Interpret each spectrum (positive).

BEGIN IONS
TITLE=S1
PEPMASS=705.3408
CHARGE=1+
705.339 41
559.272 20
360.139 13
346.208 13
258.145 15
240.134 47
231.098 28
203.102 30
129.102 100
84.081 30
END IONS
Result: Likely formula C28H48N8O13 ([M+H]+, ion C28H49N8O13+). RT 61 s. CE 32.
Peak assignments: 705.339 C28H49N8O13+ precursor; 559.272 C23H39N6O10+; 346.208 C14H28N5O5+; 258.145 C11H20N3O4+; 240.134 C11H18N3O3+; 231.098 C9H15N2O5+; 203.102 C8H15N2O4+; 129.102 C6H13N2O+; 84.081 C5H10N+

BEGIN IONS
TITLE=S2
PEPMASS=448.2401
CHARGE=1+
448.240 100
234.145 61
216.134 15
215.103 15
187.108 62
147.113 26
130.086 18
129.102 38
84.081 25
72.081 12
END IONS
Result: Likely formula C18H33N5O8 ([M+H]+, ion C18H34N5O8+). Class: Polypeptides. RT 62 s. CE 32.
Peak assignments: 448.240 C18H34N5O8+ precursor; 234.145 C9H20N3O4+; 216.134 C9H18N3O3+; 215.103 C9H15N2O4+; 187.108 C8H15N2O3+; 147.113 C6H15N2O2+; 130.086 C6H12NO2+; 129.102 C6H13N2O+; 84.081 C5H10N+; 72.081 C4H10N+
Ranked candidates for C18H33N5O8 [M+H]+: CC(C)C(NC(=O)C(N)CC(=O)O)C(=O)NC(CO)C(=O)NC(CCCCN)C(=O)O (in silico): 0.15; not listed: 0.85

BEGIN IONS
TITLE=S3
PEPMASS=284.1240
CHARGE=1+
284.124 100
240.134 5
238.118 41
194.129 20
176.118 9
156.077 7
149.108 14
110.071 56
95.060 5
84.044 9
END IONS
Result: Likely formula C12H17N3O5 ([M+H]+, ion C12H18N3O5+). Class: Carboxylic acids and derivatives. RT 63 s. CE 32.
Peak assignments: 284.124 C12H18N3O5+ precursor; 240.134 C11H18N3O3+ loss of CO2; 238.118 C11H16N3O3+ loss of CH2O2; 194.129 C10H16N3O+ loss of C2H2O4; 176.118 C10H14N3+; 156.077 C6H10N3O2+; 149.108 C9H13N2+; 110.071 C5H8N3+; 95.060 C5H7N2+; 84.044 C4H6NO+

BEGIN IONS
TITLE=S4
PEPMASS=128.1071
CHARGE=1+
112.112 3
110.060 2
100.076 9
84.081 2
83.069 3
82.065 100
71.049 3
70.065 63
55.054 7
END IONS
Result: Composition C7H14NO+; not identified further. RT 63 s. CE 32.
Peak assignments: 100.076 C5H10NO+ loss of C2H4; 82.065 C5H8N+ loss of C2H6O; 70.065 C4H8N+ loss of C3H6O; 55.054 C4H7+ loss of C3H7NO

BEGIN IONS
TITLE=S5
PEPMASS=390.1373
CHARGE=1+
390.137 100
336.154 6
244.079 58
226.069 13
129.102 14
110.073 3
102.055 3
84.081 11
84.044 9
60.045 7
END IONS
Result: Likely formula C14H25NO10 ([M+Na]+, ion C14H25NNaO10+). Class: Organooxygen compounds. RT 64 s. CE 32.
Peak assignments: 390.137 C14H25NNaO10+ precursor; 244.079 C8H15NNaO6+; 226.069 C8H13NNaO5+; 102.055 C4H8NO2+; 84.081 C5H10N+; 84.044 C4H6NO+; 60.045 C2H6NO+
Ranked candidates for C14H25NO10 [M+Na]+: CC(=O)NC1C(O)OC(CO)C(O)C1OC1OC(C)C(O)C(O)C1O: 0.24; CC(=O)NC1C(OC2OC(C)C(O)C(O)C2O)OC(CO)C(O)C1O: 0.11; alpha-Fucp-(1->4)-GlcpNAc, CC(=O)NC1C(O)OC(CO)C(OC2OC(C)C(O)C(O)C2O)C1O: 0.03; not listed: 0.62

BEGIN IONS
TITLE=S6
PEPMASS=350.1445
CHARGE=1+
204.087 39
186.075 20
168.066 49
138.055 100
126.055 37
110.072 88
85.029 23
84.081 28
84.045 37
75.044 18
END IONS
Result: Composition C14H24NO9+; not identified further. This ion alone may not settle the call. RT 64 s. CE 32.
Peak assignments: 204.087 C8H14NO5+; 186.075 C8H12NO4+; 168.066 C8H10NO3+; 138.055 C7H8NO2+; 126.055 C6H8NO2+; 85.029 C4H5O2+; 84.081 C5H10N+; 84.045 C4H6NO+; 75.044 C3H7O2+

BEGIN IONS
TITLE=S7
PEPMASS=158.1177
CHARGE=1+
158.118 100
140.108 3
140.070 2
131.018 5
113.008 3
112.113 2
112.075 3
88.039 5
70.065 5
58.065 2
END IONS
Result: Composition C8H16NO2+; not identified further. RT 66 s. CE 32.
Peak assignments: 158.118 C8H16NO2+ precursor; 140.108 C8H14NO+ loss of H2O; 112.113 C7H14N+ loss of CH2O2; 112.075 C6H10NO+ loss of C2H6O; 88.039 C3H6NO2+ loss of C5H10; 70.065 C4H8N+ loss of C4H8O2; 58.065 C3H8N+

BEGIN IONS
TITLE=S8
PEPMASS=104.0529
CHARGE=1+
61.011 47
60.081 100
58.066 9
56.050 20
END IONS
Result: Composition C4H10NS+; not identified further. May be an in-source fragment. RT 66 s. CE 32.
Peak assignments: 61.011 C2H5S+ loss of C2H5N; 60.081 C3H10N+ loss of CS; 58.066 C3H8N+ loss of CH2S; 56.050 C3H6N+ loss of CH4S

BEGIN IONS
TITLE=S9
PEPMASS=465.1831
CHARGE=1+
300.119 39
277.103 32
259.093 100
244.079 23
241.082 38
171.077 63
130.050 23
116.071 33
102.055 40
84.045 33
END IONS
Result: Likely formula C17H28N4O11 ([M+H]+, ion C17H29N4O11+). Class: Polypeptides. RT 66 s. CE 32.
Peak assignments: 300.119 C12H18N3O6+; 277.103 C10H17N2O7+; 259.093 C10H15N2O6+; 241.082 C10H13N2O5+; 171.077 C7H11N2O3+; 130.050 C5H8NO3+; 116.071 C5H10NO2+; 102.055 C4H8NO2+; 84.045 C4H6NO+
Ranked candidates for C17H28N4O11 [M+H]+: CC(O)C(NC(=O)C(N)CO)C(=O)NC(CCC(=O)O)C(=O)NC(CCC(=O)O)C(=O)O (in silico): 0.18; not listed: 0.82

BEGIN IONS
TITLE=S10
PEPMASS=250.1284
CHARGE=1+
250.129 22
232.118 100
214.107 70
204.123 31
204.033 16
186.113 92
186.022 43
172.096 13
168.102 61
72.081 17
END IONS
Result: Likely formula C10H19NO6 ([M+H]+, ion C10H20NO6+). Class: Carboxylic acids and derivatives. RT 68 s. CE 32.
Peak assignments: 250.129 C10H20NO6+ precursor; 232.118 C10H18NO5+ loss of H2O; 214.107 C10H16NO4+ loss of 2 H2O; 204.123 C9H18NO4+ loss of CH2O2; 186.113 C9H16NO3+ loss of CH2O2 + H2O; 172.096 C8H14NO3+ loss of C2H6O3; 168.102 C9H14NO2+ loss of CH6O4; 72.081 C4H10N+
Ranked candidates for C10H19NO6 [M+H]+: CC(C)C(NCC1(O)OCC(O)C1O)C(=O)O (in silico): 0.14; CC(C)C(NCC(=O)C(O)C(O)CO)C(=O)O: 0.13; O=C(O)CCCCNCC1(O)OCC(O)C1O: 0.04; not listed: 0.69

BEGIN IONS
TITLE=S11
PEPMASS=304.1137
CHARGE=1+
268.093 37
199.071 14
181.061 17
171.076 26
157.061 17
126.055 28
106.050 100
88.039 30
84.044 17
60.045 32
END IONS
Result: Likely formula C11H17N3O7 ([M+H]+, ion C11H18N3O7+). RT 69 s. CE 32.
Peak assignments: 268.093 C11H14N3O5+ loss of 2 H2O; 199.071 C8H11N2O4+; 181.061 C8H9N2O3+; 171.076 C7H11N2O3+; 157.061 C6H9N2O3+; 126.055 C6H8NO2+; 106.050 C3H8NO3+; 88.039 C3H6NO2+; 84.044 C4H6NO+; 60.045 C2H6NO+
Ranked candidates: O=C1CCC(C(=O)NC(CO)C(=O)NC(CO)C(=O)O)N1 as [M+H]+ (in silico): 0.09; Glu-Ser-Ser, NC(CCC(=O)O)C(=O)NC(CO)C(=O)NC(CO)C(=O)O as [M+H-H2O]+: 0.05; not listed: 0.86

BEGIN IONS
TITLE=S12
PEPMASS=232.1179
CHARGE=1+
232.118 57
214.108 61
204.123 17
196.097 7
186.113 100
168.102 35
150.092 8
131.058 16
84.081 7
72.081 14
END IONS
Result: Composition C10H18NO5+; not identified further. Class: Carboxylic acids and derivatives. Possibly an in-source product of S10. RT 70 s. CE 32.
Peak assignments: 232.118 C10H18NO5+ precursor; 214.108 C10H16NO4+ loss of H2O; 204.123 C9H18NO4+ loss of CO; 196.097 C10H14NO3+ loss of 2 H2O; 186.113 C9H16NO3+ loss of CH2O2; 168.102 C9H14NO2+ loss of CH2O2 + H2O; 150.092 C9H12NO+ loss of CH6O4; 84.081 C5H10N+; 72.081 C4H10N+

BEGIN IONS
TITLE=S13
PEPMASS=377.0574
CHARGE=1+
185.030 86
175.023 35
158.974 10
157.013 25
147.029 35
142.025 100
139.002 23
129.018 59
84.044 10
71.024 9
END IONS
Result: C11H13N4O11+ fits the precursor and fragments; [M+H]+ of C11H12N4O11. Structure not assigned. RT 71 s. CE 32.
Peak assignments: 175.023 C6H7O6+; 157.013 C6H5O5+; 147.029 C5H7O5+; 142.025 C4H4N3O3+; 129.018 C5H5O4+; 84.044 C4H6NO+; 71.024 C2H3N2O+

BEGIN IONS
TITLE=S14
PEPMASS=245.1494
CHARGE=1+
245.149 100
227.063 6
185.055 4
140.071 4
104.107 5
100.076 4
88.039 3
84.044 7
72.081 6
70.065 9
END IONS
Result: Composition C11H21N2O4+; not identified further. RT 72 s. CE 32.
Peak assignments: 245.149 C11H21N2O4+ precursor; 140.071 C7H10NO2+; 104.107 C5H14NO+; 100.076 C5H10NO+; 88.039 C3H6NO2+; 84.044 C4H6NO+; 72.081 C4H10N+; 70.065 C4H8N+

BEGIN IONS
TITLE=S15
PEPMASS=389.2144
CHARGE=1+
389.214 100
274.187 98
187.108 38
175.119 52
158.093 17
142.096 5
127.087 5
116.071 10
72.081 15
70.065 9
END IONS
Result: Likely formula C15H28N6O6 ([M+H]+, ion C15H29N6O6+). Class: Polypeptides. RT 73 s. CE 32.
Peak assignments: 389.214 C15H29N6O6+ precursor; 274.187 C11H24N5O3+; 187.108 C8H15N2O3+; 175.119 C6H15N4O2+; 158.093 C6H12N3O2+; 127.087 C6H11N2O+; 116.071 C5H10NO2+; 72.081 C4H10N+; 70.065 C4H8N+
Ranked candidates for C15H28N6O6 [M+H]+: aspartylvalylarginine, CC(C)C(NC(=O)C(N)CC(=O)O)C(=O)NC(CCCN=C(N)N)C(=O)O: 0.43; not listed: 0.57

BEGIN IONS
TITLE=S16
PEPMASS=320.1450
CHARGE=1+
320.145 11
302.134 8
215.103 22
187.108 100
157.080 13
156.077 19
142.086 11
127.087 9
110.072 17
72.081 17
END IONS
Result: Likely formula C12H21N3O7 ([M+H]+, ion C12H22N3O7+). Class: Polypeptides. RT 76 s. CE 32.
Peak assignments: 320.145 C12H22N3O7+ precursor; 302.134 C12H20N3O6+ loss of H2O; 215.103 C9H15N2O4+; 187.108 C8H15N2O3+; 156.077 C6H10N3O2+; 142.086 C7H12NO2+; 127.087 C6H11N2O+; 110.072 C5H8N3+; 72.081 C4H10N+
Ranked candidates for C12H21N3O7 [M+H]+: Asp-Val-Ser, CC(C)C(NC(=O)C(N)CC(=O)O)C(=O)NC(CO)C(=O)O: 0.49; not listed: 0.51

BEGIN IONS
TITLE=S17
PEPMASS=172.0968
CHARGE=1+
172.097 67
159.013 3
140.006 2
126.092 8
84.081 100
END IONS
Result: Composition C8H14NO3+; not identified further. RT 77 s. CE 32.
Peak assignments: 172.097 C8H14NO3+ precursor; 126.092 C7H12NO+ loss of CH2O2; 84.081 C5H10N+ loss of C3H4O3

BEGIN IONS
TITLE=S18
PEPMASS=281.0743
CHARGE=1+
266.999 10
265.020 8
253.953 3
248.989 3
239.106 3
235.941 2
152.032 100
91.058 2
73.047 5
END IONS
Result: Composition C10H14N2NaO6+; not identified further. This ion alone may not settle the call. RT 80 s. CE 32.
Peak assignments: 152.032 C5H7NNaO3+

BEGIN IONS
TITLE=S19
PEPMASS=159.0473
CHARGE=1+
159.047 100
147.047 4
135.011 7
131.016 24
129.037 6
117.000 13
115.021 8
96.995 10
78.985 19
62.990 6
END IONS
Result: Tentative composition C7H11O2S+. This ion alone may not settle the call. RT 81 s. CE 32.
Peak assignments: 159.047 C7H11O2S+ precursor; 131.016 C5H7O2S+ loss of C2H4; 129.037 C6H9OS+ loss of CH2O; 117.000 C4H5O2S+ loss of C3H6; 115.021 C5H7OS+ loss of C2H4O; 78.985 CH3O2S+ loss of C6H8; 62.990 CH3OS+ loss of C6H8O

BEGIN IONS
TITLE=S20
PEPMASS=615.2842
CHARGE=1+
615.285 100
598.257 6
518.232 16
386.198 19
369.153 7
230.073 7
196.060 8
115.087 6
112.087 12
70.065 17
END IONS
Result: Likely formula C23H38N10O10 ([M+H]+, ion C23H39N10O10+). Class: Polypeptides. RT 84 s. CE 32.
Peak assignments: 615.285 C23H39N10O10+ precursor; 598.257 C23H36N9O10+ loss of NH3; 518.232 C18H32N9O9+ loss of C5H7NO; 196.060 C9H10NO4+; 115.087 C5H11N2O+; 112.087 C5H10N3+; 70.065 C4H8N+
Ranked candidates for C23H38N10O10 [M+H]+: NCC(=O)NC(CCCN=C(N)N)C(=O)NCC(=O)NC(CC(=O)O)C(=O)NC(CC(N)=O)C(=O)N1CCCC1C(=O)O: 0.14; N=C(N)NCCCC(NC(=O)C(N)CC(N)=O)C(=O)NC(CC(=O)O)C(=O)NC(CC(N)=O)C(=O)N1CCCC1C(=O)O (in silico): 0.13; not listed: 0.73

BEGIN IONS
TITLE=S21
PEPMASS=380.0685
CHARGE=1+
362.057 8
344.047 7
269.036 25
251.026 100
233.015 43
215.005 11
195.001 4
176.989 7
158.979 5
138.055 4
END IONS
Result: Level 4: C10H13N5O11 | [M+H]+. RT 85 s. CE 32.
Peak assignments: 362.057 C10H12N5O10+ loss of H2O; 344.047 C10H10N5O9+ loss of 2 H2O; 269.036 C5H9N4O9+; 251.026 C5H7N4O8+; 233.015 C5H5N4O7+; 215.005 C5H3N4O6+

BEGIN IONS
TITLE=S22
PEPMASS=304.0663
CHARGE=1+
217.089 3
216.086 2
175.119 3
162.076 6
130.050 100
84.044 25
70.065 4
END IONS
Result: Tentative composition C11H14NO9+. RT 87 s. CE 32.
Peak assignments: 130.050 C5H8NO3+; 84.044 C4H6NO+

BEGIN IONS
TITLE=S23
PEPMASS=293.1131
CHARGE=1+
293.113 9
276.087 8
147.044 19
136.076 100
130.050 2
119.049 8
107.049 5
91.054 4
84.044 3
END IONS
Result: Likely formula C14H16N2O5 ([M+H]+, ion C14H17N2O5+). Class: Carboxylic acids and derivatives. RT 90 s. CE 32.
Peak assignments: 293.113 C14H17N2O5+ precursor; 276.087 C14H14NO5+ loss of NH3; 147.044 C9H7O2+; 136.076 C8H10NO+; 119.049 C8H7O+; 107.049 C7H7O+
Ranked candidates: NC(Cc1ccc(O)cc1)C(=O)N1C(=O)CCC1C(=O)O as [M+H]+ (in silico): 0.14; tyrosylglutamic acid, NC(Cc1ccc(O)cc1)C(=O)NC(CCC(=O)O)C(=O)O as [M+H-H2O]+: 0.12; not listed: 0.74

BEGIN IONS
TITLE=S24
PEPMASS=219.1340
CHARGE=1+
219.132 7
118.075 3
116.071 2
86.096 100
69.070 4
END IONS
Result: Likely formula C9H18N2O4 ([M+H]+, ion C9H19N2O4+). Class: Carboxylic acids and derivatives. RT 90 s. CE 32.
Peak assignments: 219.132 C9H19N2O4+ precursor; 86.096 C5H12N+
Ranked candidates for C9H18N2O4 [M+H]+: isoleucylserine, CCC(C)C(N)C(=O)NC(CO)C(=O)O: 0.24; not listed: 0.76

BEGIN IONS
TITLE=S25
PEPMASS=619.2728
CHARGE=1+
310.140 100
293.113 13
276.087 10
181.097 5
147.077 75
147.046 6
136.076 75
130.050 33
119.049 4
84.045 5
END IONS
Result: Composition C28H39N6O10+; not identified further. Class: Carboxylic acids and derivatives. RT 90 s. CE 32.
Peak assignments: 310.140 C14H20N3O5+; 293.113 C14H17N2O5+; 276.087 C14H14NO5+; 181.097 C9H13N2O2+; 147.077 C5H11N2O3+; 136.076 C8H10NO+; 130.050 C5H8NO3+; 84.045 C4H6NO+

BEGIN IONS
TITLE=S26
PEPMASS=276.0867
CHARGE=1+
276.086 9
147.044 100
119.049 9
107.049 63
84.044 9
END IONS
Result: Composition C14H14NO5+; not identified further. RT 91 s. CE 32.
Peak assignments: 276.086 C14H14NO5+ precursor; 147.044 C9H7O2+; 119.049 C8H7O+; 107.049 C7H7O+; 84.044 C4H6NO+
Ranked candidates for C14H15NO6 [M+H-H2O]+: O=C(O)CCC(NC(=O)C=Cc1ccc(O)cc1)C(=O)O: 0.11; O=C(O)C1CCC(=O)N1C(Cc1ccc(O)cc1)C(=O)O (in silico): 0.03; not listed: 0.86

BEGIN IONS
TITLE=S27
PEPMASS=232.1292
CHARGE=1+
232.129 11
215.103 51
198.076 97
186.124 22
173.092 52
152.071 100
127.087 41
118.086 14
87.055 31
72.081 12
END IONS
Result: Likely formula C9H17N3O4 ([M+H]+, ion C9H18N3O4+). Class: Carboxylic acids and derivatives. RT 91 s. CE 32.
Peak assignments: 232.129 C9H18N3O4+ precursor; 215.103 C9H15N2O4+ loss of NH3; 186.124 C8H16N3O2+ loss of CH2O2; 173.092 C7H13N2O3+ loss of C2H5NO; 152.071 C8H10NO2+ loss of CH8N2O2; 127.087 C6H11N2O+; 118.086 C5H12NO2+; 87.055 C3H7N2O+; 72.081 C4H10N+
Ranked candidates for C9H17N3O4 [M+H]+: Asn-Val, CC(C)C(NC(=O)C(N)CC(N)=O)C(=O)O: 0.32; not listed: 0.68

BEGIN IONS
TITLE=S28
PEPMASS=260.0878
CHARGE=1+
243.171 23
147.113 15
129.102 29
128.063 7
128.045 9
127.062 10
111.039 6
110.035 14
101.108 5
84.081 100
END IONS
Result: Likely formula C9H13N3O6 ([M+H]+, ion C9H14N3O6+). RT 91 s. CE 32.
Peak assignments: 129.102 C6H13N2O+; 128.045 C4H6N3O2+; 110.035 C4H4N3O+; 84.081 C5H10N+
Ranked candidates for C9H13N3O6 [M+H]+: Nc1c(C(=O)O)ncn1C1OC(CO)C(O)C1O: 0.32; not listed: 0.68

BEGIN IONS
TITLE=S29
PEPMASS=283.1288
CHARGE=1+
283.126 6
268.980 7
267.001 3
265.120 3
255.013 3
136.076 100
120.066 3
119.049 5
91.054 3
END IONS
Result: Likely formula C13H18N2O5 ([M+H]+, ion C13H19N2O5+). Class: Carboxylic acids and derivatives. RT 93 s. CE 32.
Peak assignments: 283.126 C13H19N2O5+ precursor; 136.076 C8H10NO+; 119.049 C8H7O+
Ranked candidates for C13H18N2O5 [M+H]+: tyrosylthreonine, CC(O)C(NC(=O)C(N)Cc1ccc(O)cc1)C(=O)O: 0.48; not listed: 0.52

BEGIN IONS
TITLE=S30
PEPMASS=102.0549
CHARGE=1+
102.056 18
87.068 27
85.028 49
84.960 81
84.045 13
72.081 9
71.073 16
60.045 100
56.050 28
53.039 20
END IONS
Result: Composition C4H8NO2+; not identified further. May be an in-source fragment. RT 96 s. CE 32.
Peak assignments: 102.056 C4H8NO2+ precursor; 85.028 C4H5O2+ loss of NH3; 84.045 C4H6NO+ loss of H2O; 60.045 C2H6NO+ loss of C2H2O; 56.050 C3H6N+ loss of CH2O2

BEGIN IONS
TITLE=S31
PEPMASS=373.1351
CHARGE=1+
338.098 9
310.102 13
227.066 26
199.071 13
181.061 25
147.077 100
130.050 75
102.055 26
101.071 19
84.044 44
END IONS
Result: Composition C14H21N4O8+; not identified further. RT 98 s. CE 32.
Peak assignments: 338.098 C14H16N3O7+ loss of H2O + NH3; 227.066 C9H11N2O5+; 199.071 C8H11N2O4+; 181.061 C8H9N2O3+; 147.077 C5H11N2O3+; 130.050 C5H8NO3+; 102.055 C4H8NO2+; 101.071 C4H9N2O+; 84.044 C4H6NO+

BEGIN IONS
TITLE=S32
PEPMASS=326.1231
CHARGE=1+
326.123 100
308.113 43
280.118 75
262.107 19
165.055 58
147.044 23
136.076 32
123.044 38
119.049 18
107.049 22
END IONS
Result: Composition C15H20NO7+; not identified further. Class: Carboxylic acids and derivatives. RT 100 s. CE 32.
Peak assignments: 326.123 C15H20NO7+ precursor; 308.113 C15H18NO6+ loss of H2O; 280.118 C14H18NO5+ loss of CH2O2; 262.107 C14H16NO4+ loss of CH2O2 + H2O; 165.055 C9H9O3+; 147.044 C9H7O2+; 136.076 C8H10NO+; 123.044 C7H7O2+; 119.049 C8H7O+; 107.049 C7H7O+

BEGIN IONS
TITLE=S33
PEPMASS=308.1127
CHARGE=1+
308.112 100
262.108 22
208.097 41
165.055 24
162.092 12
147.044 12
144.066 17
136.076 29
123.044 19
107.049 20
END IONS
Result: Composition C15H18NO6+; not identified further. Class: Carboxylic acids and derivatives. RT 101 s. CE 32.
Peak assignments: 308.112 C15H18NO6+ precursor; 262.108 C14H16NO4+ loss of CH2O2; 208.097 C11H14NO3+; 165.055 C9H9O3+; 162.092 C10H12NO+; 147.044 C9H7O2+; 144.066 C6H10NO3+; 136.076 C8H10NO+; 123.044 C7H7O2+; 107.049 C7H7O+

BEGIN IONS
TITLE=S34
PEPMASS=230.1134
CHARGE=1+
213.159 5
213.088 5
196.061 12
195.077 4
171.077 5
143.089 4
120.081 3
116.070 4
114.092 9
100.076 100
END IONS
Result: Composition C9H16N3O4+; not identified further. Class: Carboxylic acids and derivatives. May be an in-source fragment. RT 101 s. CE 32.
Peak assignments: 213.088 C9H13N2O4+ loss of NH3; 195.077 C9H11N2O3+ loss of H2O + NH3; 171.077 C7H11N2O3+ loss of C2H5NO; 116.070 C5H10NO2+; 114.092 C6H12NO+; 100.076 C5H10NO+

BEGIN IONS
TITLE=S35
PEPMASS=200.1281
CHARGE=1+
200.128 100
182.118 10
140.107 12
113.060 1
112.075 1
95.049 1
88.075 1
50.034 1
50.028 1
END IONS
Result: Likely formula C10H17NO3 ([M+H]+, ion C10H18NO3+). RT 102 s. CE 32.
Peak assignments: 200.128 C10H18NO3+ precursor; 182.118 C10H16NO2+ loss of H2O; 140.107 C8H14NO+ loss of C2H4O2; 113.060 C6H9O2+ loss of C4H9NO; 112.075 C6H10NO+ loss of C4H8O2; 95.049 C6H7O+; 88.075 C4H10NO+
Ranked candidates for C10H17NO3 [M+H]+: O=C(O)CC1(O)CCN2CCCC2C1: 0.15; not listed: 0.85

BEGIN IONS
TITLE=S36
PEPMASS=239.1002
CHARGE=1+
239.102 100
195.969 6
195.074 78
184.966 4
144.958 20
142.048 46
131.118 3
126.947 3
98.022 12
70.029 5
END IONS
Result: Likely formula C9H16N2O4 ([M+Na]+, ion C9H16N2NaO4+). Class: Carboxylic acids and derivatives. RT 102 s. CE 32.
Peak assignments: 239.102 C9H16N2NaO4+ precursor; 195.074 C7H12N2NaO3+ loss of C2H4O; 142.048 C4H9NNaO3+ loss of C5H7NO; 131.118 C6H15N2O+; 98.022 C2H5NNaO2+; 70.029 C3H4NO+
Ranked candidates for C9H16N2O4 [M+Na]+: H-thr-pro-oh, CC(O)C(N)C(=O)N1CCCC1C(=O)O: 0.44; prolylthreonine, CC(O)C(NC(=O)C1CCCN1)C(=O)O: 0.07; not listed: 0.49

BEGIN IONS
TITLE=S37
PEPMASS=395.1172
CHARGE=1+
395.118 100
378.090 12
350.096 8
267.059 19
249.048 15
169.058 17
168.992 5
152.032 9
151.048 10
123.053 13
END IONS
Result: Likely formula C14H20N4O8 ([M+Na]+, ion C14H20N4NaO8+). RT 102 s. CE 32.
Peak assignments: 395.118 C14H20N4NaO8+ precursor; 378.090 C14H17N3NaO8+ loss of NH3; 350.096 C13H17N3NaO7+ loss of CH3NO; 267.059 C9H12N2NaO6+; 249.048 C9H10N2NaO5+; 169.058 C5H10N2NaO3+; 152.032 C5H7NNaO3+; 151.048 C5H8N2NaO2+; 123.053 C4H8N2NaO+
Ranked candidates for C14H20N4O8 [M+Na]+: NC(=O)CCC(NC(=O)C(CC(=O)O)NC(=O)C1CCC(=O)N1)C(=O)O (in silico): 0.13; not listed: 0.87

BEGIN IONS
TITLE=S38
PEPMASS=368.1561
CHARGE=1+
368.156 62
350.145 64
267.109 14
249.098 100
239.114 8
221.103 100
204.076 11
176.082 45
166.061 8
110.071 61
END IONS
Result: Composition C15H22N5O6+; not identified further. Class: Polypeptides. RT 103 s. CE 32.
Peak assignments: 368.156 C15H22N5O6+ precursor; 350.145 C15H20N5O5+ loss of H2O; 267.109 C11H15N4O4+; 249.098 C11H13N4O3+; 239.114 C10H15N4O3+; 221.103 C10H13N4O2+; 204.076 C10H10N3O2+; 176.082 C9H10N3O+; 166.061 C7H8N3O2+; 110.071 C5H8N3+
Ranked candidates: CC(O)C(NC(=O)C(Cc1cnc[nH]1)NC(=O)C(N)CCC(=O)O)C(=O)O as [M+H-H2O]+: 0.18; O=C1CCC(C(=O)NC(Cc2cnc[nH]2)C(=O)NC(CCO)C(=O)O)N1 as [M+H]+ (in silico): 0.03; not listed: 0.79

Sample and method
Source: Homo sapiens
Instrument: Thermo Q Exactive HF-X Orbitrap
Sample: birth outcome: Live birth; material: seminal plasma; clinical group: normal semen quality; chromatography: Reversed phase; Acquity UPLC HSS T3 C18 (100 x 2.1mm, 1.8um)
Data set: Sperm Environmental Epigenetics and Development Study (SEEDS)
